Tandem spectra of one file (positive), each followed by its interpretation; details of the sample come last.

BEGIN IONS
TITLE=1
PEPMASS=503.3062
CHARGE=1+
87.044 7 C4H7O2+
89.059 62 C4H9O2+
103.038 40
131.069 6
133.085 99 C6H13O3+
134.089 6
147.065 8
177.112 57 C8H17O4+
178.115 6
191.090 11
221.138 21 C10H21O5+
235.117 13
265.164 10 C12H25O6+
279.141 6
441.232 13
487.238 42
488.245 9
503.307 100 precursor
END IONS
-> Tentative: undecaethylene glycol (C22H46O12, [M+H]+), OCCOCCOCCOCCOCCOCCOCCOCCOCCOCCOCCO, or a close isomer. Compound class: Organic oxygen compounds > Organooxygen compounds. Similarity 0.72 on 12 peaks. Retention time: 166 s.

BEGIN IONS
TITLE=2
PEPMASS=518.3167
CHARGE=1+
87.043 52 C4H7O2+
88.047 11
89.060 15 C4H9O2+
133.088 22
177.111 19 C8H17O4+
219.125 9
221.132 5 C17H17+
248.049 4
277.134 6
448.110 5
476.173 5
501.221 5
501.292 100 C22H45O12+ loss of NH3
502.293 24
503.302 16
504.283 11
507.600 5
518.314 74 precursor
END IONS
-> The ion is C22H48NO12+. Estimated probability 0.97. Retention time: 185 s.

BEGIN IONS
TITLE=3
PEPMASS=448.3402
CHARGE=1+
80.053 5
89.058 10
102.067 8
128.067 5
133.085 17
147.117 4
161.136 5
168.111 4
177.116 4
221.138 8
255.204 4
265.157 8
271.205 8 C19H27O+
428.312 17
429.316 6
430.331 100 C27H44NO3+ loss of H2O
431.338 20 C27H45NO3+•
448.342 39 precursor
END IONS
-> The ion is C27H46NO4+. Likely class: Steroids and steroid derivatives. Estimated probability 0.91. Retention time: 220 s.

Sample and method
Source: Homo sapiens
MS platform: maXis
Preparation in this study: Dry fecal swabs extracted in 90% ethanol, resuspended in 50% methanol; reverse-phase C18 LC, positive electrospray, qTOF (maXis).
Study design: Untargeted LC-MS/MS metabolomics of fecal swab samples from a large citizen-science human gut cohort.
Clinical group: unhealthy (not otherwise specified)
Material: feces
Extract: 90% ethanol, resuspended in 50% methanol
Study: AmericanGut3K dataset
